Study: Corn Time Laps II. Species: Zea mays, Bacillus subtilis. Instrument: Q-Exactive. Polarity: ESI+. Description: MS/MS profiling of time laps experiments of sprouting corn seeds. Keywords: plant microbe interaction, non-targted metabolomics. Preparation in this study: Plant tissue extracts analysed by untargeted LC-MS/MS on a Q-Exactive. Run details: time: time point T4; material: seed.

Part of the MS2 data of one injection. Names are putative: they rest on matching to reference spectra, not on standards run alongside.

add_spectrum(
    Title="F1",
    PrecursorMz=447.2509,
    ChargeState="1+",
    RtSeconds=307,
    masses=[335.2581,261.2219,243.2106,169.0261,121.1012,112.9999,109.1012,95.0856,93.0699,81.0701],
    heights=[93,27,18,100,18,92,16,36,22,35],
    ion=["C21H35O3+","C18H29O+","C18H27+","C4H10O5P+","C9H13+","CH6O4P+","C8H13+","C7H11+","C7H9+","C6H9+"]
)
Likely formula C22H39O7P ([M+H]+, ion C22H40O7P+). Likely class: Glycerophospholipids.
Possible structures for C22H39O7P [M+H]+ (probability): CCC=CCC=CCC=CCCCCCCCC(=O)OCC(O)COP(=O)(O)OC (in silico): 0.11 | CCC=CCC=CCC=CCCCCCCCC(=O)OC(CO)COP(=O)(O)OC (in silico): 0.04 | something else: 0.85

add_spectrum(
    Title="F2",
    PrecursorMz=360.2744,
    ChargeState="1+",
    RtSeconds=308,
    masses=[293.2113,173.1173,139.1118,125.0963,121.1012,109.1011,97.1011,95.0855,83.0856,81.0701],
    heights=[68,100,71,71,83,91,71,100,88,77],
    ion=["C18H29O3+ (CH9NO2 lost)","C9H17O3+","C9H15O+","C8H13O+","C9H13+","C8H13+","C7H13+","C7H11+","C6H11+","C6H9+"]
)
The ion is C19H38NO5+. Likely class: Fatty Acyls.

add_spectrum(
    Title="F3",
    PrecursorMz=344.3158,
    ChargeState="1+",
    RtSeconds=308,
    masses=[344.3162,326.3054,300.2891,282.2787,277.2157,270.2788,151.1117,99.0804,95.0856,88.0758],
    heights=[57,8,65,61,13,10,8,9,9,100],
    ion=["C20H42NO3+ precursor","C20H40NO2+ (H2O lost)","C18H38NO2+ (C2H4O lost)","C18H36NO+ (C2H6O2 lost)","","C17H36NO+ (C3H6O2 lost)","C10H15O+","C6H11O+","C7H11+","C4H10NO+"]
)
The ion is C20H42NO3+.

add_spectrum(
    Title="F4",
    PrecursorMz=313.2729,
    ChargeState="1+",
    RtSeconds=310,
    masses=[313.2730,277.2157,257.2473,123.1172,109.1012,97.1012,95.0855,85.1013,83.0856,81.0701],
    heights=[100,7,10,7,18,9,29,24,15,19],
    ion=["C19H37O3+ precursor","","C16H33O2+ (C3H4O lost)","C9H15+","C8H13+","C7H13+","C7H11+","C6H13+","C6H11+","C6H9+"]
)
The ion is C19H37O3+.

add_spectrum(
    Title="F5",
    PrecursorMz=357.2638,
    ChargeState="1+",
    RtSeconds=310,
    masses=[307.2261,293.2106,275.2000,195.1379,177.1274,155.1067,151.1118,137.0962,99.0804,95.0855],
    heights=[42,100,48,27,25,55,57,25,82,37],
    ion=["C19H31O3+ (CH6O2 lost)","C18H29O3+ (C2H8O2 lost)","C18H27O2+ (C2H10O3 lost)","C12H19O2+","C12H17O+","C9H15O2+","C10H15O+","C9H13O+","C6H11O+","C7H11+"]
)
Likely formula C20H36O5 ([M+H]+, ion C20H37O5+).

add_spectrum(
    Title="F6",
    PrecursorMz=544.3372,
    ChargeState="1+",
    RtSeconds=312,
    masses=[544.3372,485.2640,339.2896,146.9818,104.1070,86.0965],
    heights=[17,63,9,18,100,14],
    ion=["C26H52NNaO7P+ precursor","C23H43NaO7P+ (C3H9N lost)","C21H39O3+","C2H5NaO4P+","C5H14NO+","C5H12N+"]
)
Lipid LPC 18:1 (C26H52NO7P, [M+Na]+), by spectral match.

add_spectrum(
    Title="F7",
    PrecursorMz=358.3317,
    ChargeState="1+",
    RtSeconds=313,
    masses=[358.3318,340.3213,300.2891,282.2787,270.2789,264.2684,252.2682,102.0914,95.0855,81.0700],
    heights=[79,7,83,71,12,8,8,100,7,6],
    ion=["C21H44NO3+ precursor","C21H42NO2+ (H2O lost)","C18H38NO2+ (C3H6O lost)","C18H36NO+ (C3H8O2 lost)","C17H36NO+ (C4H8O2 lost)","C18H34N+ (C3H10O3 lost)","C17H34N+","C5H12NO+","C7H11+","C6H9+"]
)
Likely formula C21H43NO3 ([M+H]+, ion C21H44NO3+).

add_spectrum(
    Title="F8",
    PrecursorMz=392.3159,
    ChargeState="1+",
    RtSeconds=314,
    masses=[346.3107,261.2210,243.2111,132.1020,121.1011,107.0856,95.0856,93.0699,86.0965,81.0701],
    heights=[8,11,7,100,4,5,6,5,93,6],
    ion=["C23H40NO+ (CH2O2 lost)","C18H29O+","C18H27+","C6H14NO2+","C9H13+","C8H11+","C7H11+","C7H9+","C5H12N+","C6H9+"]
)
Likely formula C24H41NO3 ([M+H]+, ion C24H42NO3+).

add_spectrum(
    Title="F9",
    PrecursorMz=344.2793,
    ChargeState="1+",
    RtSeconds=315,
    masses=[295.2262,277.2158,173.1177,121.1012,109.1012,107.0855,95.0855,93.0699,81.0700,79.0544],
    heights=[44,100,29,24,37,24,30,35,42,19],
    ion=["C18H31O3+ (CH7NO lost)","C18H29O2+ (CH9NO2 lost)","C9H17O3+","C9H13+","C8H13+","C8H11+","C7H11+","C7H9+","C6H9+","C6H7+"]
)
The ion is C19H38NO4+.

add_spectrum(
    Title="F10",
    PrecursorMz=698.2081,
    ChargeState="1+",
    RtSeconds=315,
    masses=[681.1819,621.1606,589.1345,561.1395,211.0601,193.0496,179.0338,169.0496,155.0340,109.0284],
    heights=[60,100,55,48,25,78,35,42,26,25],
    ion=["C34H33O15+ (NH3 lost)","C32H29O13+ (C2H7NO2 lost)","C31H25O12+","C30H25O11+","C10H11O5+","C10H9O4+","C9H7O4+","C8H9O4+","C7H7O4+","C6H5O2+"]
)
Likely formula C34H32O15 ([M+NH4]+, ion C34H36NO15+). Likely class: Benzopyrans.
Possible structures for C34H32O15 [M+NH4]+ (probability): COC(=O)C12Oc3c(c(O)cc(C)c3-c3ccc4c(c3O)C(O)=C3C(=O)CC(C)C(O)C3(C(=O)OC)O4)C(O)=C1C(=O)CCC2OC(C)=O: 0.05 | COC(=O)C12Oc3cc(C)c(-c4ccc(O)c5c4OC4(C(=O)OC)C(C(=O)CC(C)C4OC(C)=O)C5=O)c(O)c3C(=O)C1C(=O)CCC2O: 0.05 | something else: 0.90

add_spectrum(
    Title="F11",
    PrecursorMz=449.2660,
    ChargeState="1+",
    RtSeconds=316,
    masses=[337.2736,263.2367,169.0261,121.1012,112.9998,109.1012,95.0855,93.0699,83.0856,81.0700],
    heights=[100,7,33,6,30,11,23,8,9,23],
    ion=["C21H37O3+","C18H31O+","C4H10O5P+","C9H13+","CH6O4P+","C8H13+","C7H11+","C7H9+","C6H11+","C6H9+"]
)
Likely formula C22H41O7P ([M+H]+, ion C22H42O7P+).
Possible structures for C22H41O7P [M+H]+ (probability): CCCCCC=CCC=CCCCCCCCC(=O)OCC(O)COP(=O)(O)OC: 0.44 | CCCCCC=CCC=CCCCCCCCC(=O)OC(CO)COP(=O)(O)OC (in silico): 0.05 | something else: 0.51

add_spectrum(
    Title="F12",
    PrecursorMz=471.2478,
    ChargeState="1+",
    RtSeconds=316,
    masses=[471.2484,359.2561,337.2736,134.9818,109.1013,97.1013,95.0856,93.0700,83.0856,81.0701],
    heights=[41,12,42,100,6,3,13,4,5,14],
    ion=["C22H41NaO7P+ precursor","C21H36NaO3+","C21H37O3+","CH5NaO4P+","C8H13+","","C7H11+","C7H9+","C6H11+","C6H9+"]
)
Likely formula C22H41O7P ([M+Na]+, ion C22H41NaO7P+).
Possible structures for C22H41O7P [M+Na]+ (probability): CCCCCC=CCC=CCCCCCCCC(=O)OCC(O)COP(=O)(O)OC: 0.43 | CCCCCC=CCC=CCCCCCCCC(=O)OC(CO)COP(=O)(O)OC (in silico): 0.06 | something else: 0.51

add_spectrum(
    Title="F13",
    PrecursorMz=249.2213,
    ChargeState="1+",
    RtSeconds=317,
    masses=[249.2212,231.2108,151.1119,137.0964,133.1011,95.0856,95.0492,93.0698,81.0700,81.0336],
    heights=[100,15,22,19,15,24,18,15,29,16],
    ion=["C17H29O+ precursor","C17H27+ (H2O lost)","C10H15O+ (C7H14 lost)","C9H13O+","C10H13+","C7H11+","C6H7O+","C7H9+","C6H9+","C5H5O+"]
)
The ion is C17H29O+.

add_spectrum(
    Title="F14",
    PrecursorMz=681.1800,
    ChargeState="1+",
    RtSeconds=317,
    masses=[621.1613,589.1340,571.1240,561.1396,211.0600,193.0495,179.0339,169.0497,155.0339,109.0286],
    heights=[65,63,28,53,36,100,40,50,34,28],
    ion=["C32H29O13+ (C2H4O2 lost)","C31H25O12+ (C3H8O3 lost)","C31H23O11+","C30H25O11+","C10H11O5+","C10H9O4+","C9H7O4+","C8H9O4+","C7H7O4+","C6H5O2+"]
)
The ion is C34H33O15+. Possibly an in-source product of F10.

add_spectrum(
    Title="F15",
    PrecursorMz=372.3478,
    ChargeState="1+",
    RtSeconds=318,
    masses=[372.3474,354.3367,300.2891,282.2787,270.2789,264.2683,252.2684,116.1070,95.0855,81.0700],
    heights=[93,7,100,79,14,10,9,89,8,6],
    ion=["C22H46NO3+ precursor","C22H44NO2+ (H2O lost)","C18H38NO2+ (C4H8O lost)","C18H36NO+ (C4H10O2 lost)","C17H36NO+","","C17H34N+","C6H14NO+","C7H11+","C6H9+"]
)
Likely formula C22H45NO3 ([M+H]+, ion C22H46NO3+).

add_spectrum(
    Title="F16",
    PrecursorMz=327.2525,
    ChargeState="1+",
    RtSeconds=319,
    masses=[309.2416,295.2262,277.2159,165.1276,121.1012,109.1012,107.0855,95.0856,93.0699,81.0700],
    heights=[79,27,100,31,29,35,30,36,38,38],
    ion=["C19H33O3+ (H2O lost)","C18H31O3+ (CH4O lost)","C18H29O2+ (CH6O2 lost)","C11H17O+","C9H13+","C8H13+","C8H11+","C7H11+","C7H9+","C6H9+"]
)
Likely formula C19H34O4 ([M+H]+, ion C19H35O4+).
Possible structures for C19H34O4 [M+H]+ (probability): methyl 9,12-dioxooctadecanoate, CCCCCCC(=O)CCC(=O)CCCCCCCC(=O)OC: 0.22 | methyl 8,11-dioxooctadecanoate, CCCCCCCC(=O)CCC(=O)CCCCCCC(=O)OC: 0.03 | something else: 0.75

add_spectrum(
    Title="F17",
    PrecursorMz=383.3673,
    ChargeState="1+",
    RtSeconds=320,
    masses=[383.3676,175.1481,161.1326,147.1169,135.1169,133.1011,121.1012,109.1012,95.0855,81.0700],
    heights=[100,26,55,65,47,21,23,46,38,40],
    ion=["C28H47+ precursor","C13H19+","C12H17+","C11H15+","C10H15+","C10H13+","C9H13+","C8H13+","C7H11+","C6H9+"]
)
The ion is C28H47+.
Possible structures (probability): Campesterol, CC(C)C(C)CCC(C)C1CCC2C3CC=C4CC(O)CCC4(C)C3CCC12C as [M+H-H2O]+: 0.26 | 6alpha-hydroxycampestanol, CC(C)C(C)CCC(C)C1CCC2C3CC(O)C4CC(O)CCC4(C)C3CCC12C as [M+H-2H2O]+: 0.04 | something else: 0.70

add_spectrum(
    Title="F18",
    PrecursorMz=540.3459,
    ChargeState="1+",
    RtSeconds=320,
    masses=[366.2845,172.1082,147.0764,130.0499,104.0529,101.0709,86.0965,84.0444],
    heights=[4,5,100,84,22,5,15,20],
    ion=["C22H40NOS+","C7H14N3O2+","C5H11N2O3+","C5H8NO3+","C4H10NS+","C4H9N2O+","C5H12N+","C4H6NO+"]
)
Likely formula C28H49N3O5S ([M+H]+, ion C28H50N3O5S+).
Possible structures for C28H49N3O5S [M+H]+ (probability): CCCCCC=CCC=CCCCCCCCC(=O)NC(CCSC)C(=O)NC(CCC(N)=O)C(=O)O (in silico): 0.21 | something else: 0.79

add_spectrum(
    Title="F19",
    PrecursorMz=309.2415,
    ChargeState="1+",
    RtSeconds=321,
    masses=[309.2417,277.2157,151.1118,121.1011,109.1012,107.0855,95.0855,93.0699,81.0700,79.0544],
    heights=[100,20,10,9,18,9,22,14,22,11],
    ion=["C19H33O3+ precursor","C18H29O2+ (CH4O lost)","C10H15O+","C9H13+","C8H13+","C8H11+","C7H11+","C7H9+","C6H9+","C6H7+"]
)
The ion is C19H33O3+. Co-elutes with F16, which gives this ion as a fragment: possibly formed in the source.

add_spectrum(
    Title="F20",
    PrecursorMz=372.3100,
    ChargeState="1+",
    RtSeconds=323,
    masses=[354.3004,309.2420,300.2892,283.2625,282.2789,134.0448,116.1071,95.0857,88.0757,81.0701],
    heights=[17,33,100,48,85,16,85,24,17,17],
    ion=["C21H40NO3+ (H2O lost)","C19H33O3+ (C2H9NO lost)","C18H38NO2+ (C3H4O2 lost)","C18H35O2+ (C3H7NO2 lost)","C18H36NO+ (C3H6O3 lost)","C4H8NO4+","C6H14NO+","C7H11+","C4H10NO+","C6H9+"]
)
Tentative composition C21H42NO4+.

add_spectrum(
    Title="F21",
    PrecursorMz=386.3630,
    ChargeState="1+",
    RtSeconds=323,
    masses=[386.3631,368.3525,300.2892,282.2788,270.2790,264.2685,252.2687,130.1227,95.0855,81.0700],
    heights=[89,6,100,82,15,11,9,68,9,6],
    ion=["C23H48NO3+ precursor","C23H46NO2+ (H2O lost)","C18H38NO2+ (C5H10O lost)","C18H36NO+","C17H36NO+","","C17H34N+","C7H16NO+","C7H11+","C6H9+"]
)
Likely formula C23H47NO3 ([M+H]+, ion C23H48NO3+).

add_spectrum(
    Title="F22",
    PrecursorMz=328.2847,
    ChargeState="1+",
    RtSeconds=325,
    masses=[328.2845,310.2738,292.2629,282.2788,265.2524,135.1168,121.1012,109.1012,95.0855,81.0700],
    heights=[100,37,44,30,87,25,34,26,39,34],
    ion=["C19H38NO3+ precursor","C19H36NO2+ (H2O lost)","C19H34NO+ (2 H2O lost)","C18H36NO+ (CH2O2 lost)","C18H33O+ (CH5NO2 lost)","C10H15+","C9H13+","C8H13+","C7H11+","C6H9+"]
)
The ion is C19H38NO3+.

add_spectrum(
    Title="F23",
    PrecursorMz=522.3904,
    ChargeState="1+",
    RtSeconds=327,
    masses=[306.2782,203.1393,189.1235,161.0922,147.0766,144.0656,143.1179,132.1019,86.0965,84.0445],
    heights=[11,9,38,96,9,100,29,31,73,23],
    ion=["C20H36NO+","C9H19N2O3+","C8H17N2O3+","C6H13N2O3+","C5H11N2O3+","C6H10NO3+","C7H15N2O+","C6H14NO2+","C5H12N+","C4H6NO+"]
)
Likely formula C29H51N3O5 ([M+H]+, ion C29H52N3O5+).

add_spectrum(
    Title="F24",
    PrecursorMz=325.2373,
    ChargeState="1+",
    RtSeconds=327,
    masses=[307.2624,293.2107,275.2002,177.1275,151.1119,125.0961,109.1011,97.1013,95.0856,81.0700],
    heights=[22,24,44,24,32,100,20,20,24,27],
    ion=["","C18H29O3+ (CH4O lost)","C18H27O2+ (CH6O2 lost)","C12H17O+","C10H15O+","C8H13O+","C8H13+","C7H13+","C7H11+","C6H9+"]
)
Likely formula C19H32O4 ([M+H]+, ion C19H33O4+).

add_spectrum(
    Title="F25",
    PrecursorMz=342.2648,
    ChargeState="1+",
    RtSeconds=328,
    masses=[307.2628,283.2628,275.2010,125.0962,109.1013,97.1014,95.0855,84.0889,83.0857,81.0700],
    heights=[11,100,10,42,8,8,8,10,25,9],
    ion=["","C18H35O2+ (CHNO2 lost)","C18H27O2+ (CH9NO2 lost)","C8H13O+","C8H13+","C7H13+","C7H11+","","C6H11+","C6H9+"]
)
Likely formula C19H32O4 ([M+NH4]+, ion C19H36NO4+).

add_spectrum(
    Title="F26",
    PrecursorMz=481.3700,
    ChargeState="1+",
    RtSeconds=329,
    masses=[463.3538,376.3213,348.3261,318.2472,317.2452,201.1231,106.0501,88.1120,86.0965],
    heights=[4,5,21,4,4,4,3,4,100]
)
No annotation.

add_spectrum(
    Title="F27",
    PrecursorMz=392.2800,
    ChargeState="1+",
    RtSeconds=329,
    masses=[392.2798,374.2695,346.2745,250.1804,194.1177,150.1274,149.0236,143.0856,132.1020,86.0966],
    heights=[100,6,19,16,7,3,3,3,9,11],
    ion=["C23H38NO4+ precursor","C23H36NO3+ (H2O lost)","C22H36NO2+ (CH2O2 lost)","C15H24NO2+","C11H16NO2+","C10H16N+","C8H5O3+","C11H11+","C6H14NO2+","C5H12N+"]
)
Likely formula C23H37NO4 ([M+H]+, ion C23H38NO4+).

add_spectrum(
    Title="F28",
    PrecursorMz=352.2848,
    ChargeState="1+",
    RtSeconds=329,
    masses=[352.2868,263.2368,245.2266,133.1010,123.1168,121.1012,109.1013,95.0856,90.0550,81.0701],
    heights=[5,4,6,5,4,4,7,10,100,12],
    ion=["C21H38NO3+ precursor","C18H31O+ (C3H7NO2 lost)","C18H29+","C10H13+","C9H15+","C9H13+","C8H13+","C7H11+","C3H8NO2+","C6H9+"]
)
[M+H]+ of FA 18:2 amide of alanine, C21H37NO3; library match, given at the level the spectrum supports. The chain is known only by its carbons and double bonds.

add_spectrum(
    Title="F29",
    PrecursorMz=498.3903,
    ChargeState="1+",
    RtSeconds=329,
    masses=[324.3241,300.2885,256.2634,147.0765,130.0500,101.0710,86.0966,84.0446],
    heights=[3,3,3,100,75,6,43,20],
    ion=["","","","C5H11N2O3+","C5H8NO3+","C4H9N2O+","C5H12N+","C4H6NO+"]
)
The ion is C27H52N3O5+. Likely class: Carboxylic acids and derivatives.

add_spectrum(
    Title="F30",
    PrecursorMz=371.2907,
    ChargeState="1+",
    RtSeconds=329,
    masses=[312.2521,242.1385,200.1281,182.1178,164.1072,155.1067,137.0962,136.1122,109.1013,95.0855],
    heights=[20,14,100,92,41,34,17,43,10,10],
    ion=["C18H34NO3+ (C2H5NO lost)","C12H20NO4+","C10H18NO3+","C10H16NO2+","C10H14NO+","C9H15O2+","C9H13O+","C9H14N+","C8H13+","C7H11+"]
)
The ion is C20H39N2O4+.

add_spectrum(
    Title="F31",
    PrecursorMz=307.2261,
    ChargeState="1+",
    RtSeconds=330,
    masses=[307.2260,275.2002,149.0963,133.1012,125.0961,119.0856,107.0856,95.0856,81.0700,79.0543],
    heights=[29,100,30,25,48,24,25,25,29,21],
    ion=["C19H31O3+ precursor","C18H27O2+ (CH4O lost)","C10H13O+","C10H13+","C8H13O+","C9H11+","C8H11+","C7H11+","C6H9+","C6H7+"]
)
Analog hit: FA 18:2;O3 | [M+H-2H2O]+ | delta +14.0157 | +CH2. That gives C19H31O3+. Likely change: one more CH2 (methylated form or homolog). The link is tentative.

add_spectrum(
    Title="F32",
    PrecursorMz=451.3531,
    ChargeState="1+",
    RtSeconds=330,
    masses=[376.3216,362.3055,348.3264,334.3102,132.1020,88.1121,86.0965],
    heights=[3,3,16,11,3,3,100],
    ion=["","","C23H42NO+","C22H40NO+","","","C5H12N+"]
)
Likely formula C26H46N2O4 ([M+H]+, ion C26H47N2O4+).

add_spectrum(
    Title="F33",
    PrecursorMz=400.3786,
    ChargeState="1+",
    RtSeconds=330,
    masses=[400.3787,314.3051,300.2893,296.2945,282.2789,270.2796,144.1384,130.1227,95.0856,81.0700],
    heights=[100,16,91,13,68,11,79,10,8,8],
    ion=["C24H50NO3+ precursor","C19H40NO2+ (C5H10O lost)","C18H38NO2+","C19H38NO+","C18H36NO+","C17H36NO+","C8H18NO+","C7H16NO+","C7H11+","C6H9+"]
)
Likely formula C24H49NO3 ([M+H]+, ion C24H50NO3+).

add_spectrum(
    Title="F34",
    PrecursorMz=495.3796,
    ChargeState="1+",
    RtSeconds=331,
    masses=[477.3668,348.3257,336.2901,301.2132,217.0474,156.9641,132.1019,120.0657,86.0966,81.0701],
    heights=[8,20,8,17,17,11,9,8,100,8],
    ion=["C28H49N2O4+ (H2O lost)","C23H42NO+","C21H38NO2+","C15H29N2O4+","","","C6H14NO2+","C4H10NO3+","C5H12N+","C6H9+"]
)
Likely formula C28H50N2O5 ([M+H]+, ion C28H51N2O5+).
Possible structures for C28H50N2O5 [M+H]+ (probability): CCCCCC=CCC=CCCCCCCCC(=O)NC(C(=O)NC(C(=O)O)C(C)O)C(C)CC (in silico): 0.14 | CCCCCC=CCC=CCCCCCCCC(=O)NC(CC(C)C)C(=O)NC(C(=O)O)C(C)O (in silico): 0.07 | something else: 0.79

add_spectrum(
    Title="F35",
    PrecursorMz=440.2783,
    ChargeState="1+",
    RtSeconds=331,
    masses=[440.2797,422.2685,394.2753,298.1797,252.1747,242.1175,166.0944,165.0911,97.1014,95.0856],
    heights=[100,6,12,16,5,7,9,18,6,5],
    ion=["C27H38NO4+ precursor","C27H36NO3+ (H2O lost)","C26H36NO2+ (CH2O2 lost)","C19H24NO2+","C18H22N+","C15H16NO2+","","C10H13O2+","C7H13+","C7H11+"]
)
Tentative composition C27H38NO4+.

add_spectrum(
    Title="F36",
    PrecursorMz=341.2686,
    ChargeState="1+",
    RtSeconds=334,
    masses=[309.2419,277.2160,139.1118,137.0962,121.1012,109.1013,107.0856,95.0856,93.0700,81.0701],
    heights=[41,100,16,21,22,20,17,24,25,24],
    ion=["C19H33O3+ (CH4O lost)","C18H29O2+ (C2H8O2 lost)","C9H15O+","C9H13O+","C9H13+","C8H13+","C8H11+","C7H11+","C7H9+","C6H9+"]
)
Likely formula C20H36O4 ([M+H]+, ion C20H37O4+).

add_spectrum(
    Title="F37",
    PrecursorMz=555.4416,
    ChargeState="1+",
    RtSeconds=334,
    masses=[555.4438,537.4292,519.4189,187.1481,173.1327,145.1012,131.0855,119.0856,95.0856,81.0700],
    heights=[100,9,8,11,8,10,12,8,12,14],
    ion=["C36H59O4+ precursor","C36H57O3+ (H2O lost)","C36H55O2+ (2 H2O lost)","C14H19+","C13H17+","C11H13+","C10H11+","C9H11+","C7H11+","C6H9+"]
)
The ion is C36H59O4+.

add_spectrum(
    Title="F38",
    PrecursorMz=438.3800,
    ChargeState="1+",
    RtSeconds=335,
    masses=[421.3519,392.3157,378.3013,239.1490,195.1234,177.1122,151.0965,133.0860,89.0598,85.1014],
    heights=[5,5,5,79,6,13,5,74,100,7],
    ion=["C23H49O6+ (NH3 lost)","","","C10H23O6+","C8H19O5+","","C6H15O4+","","","C6H13+"]
)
Likely formula C23H48O6 ([M+NH4]+, ion C23H52NO6+). Likely class: Organooxygen compounds.
Possible structures for C23H48O6 [M+NH4]+ (probability): 2-[2-[2-[2-(2-tridecoxyethoxy)ethoxy]ethoxy]ethoxy]ethanol, CCCCCCCCCCCCCOCCOCCOCCOCCOCCO: 0.30 | something else: 0.70
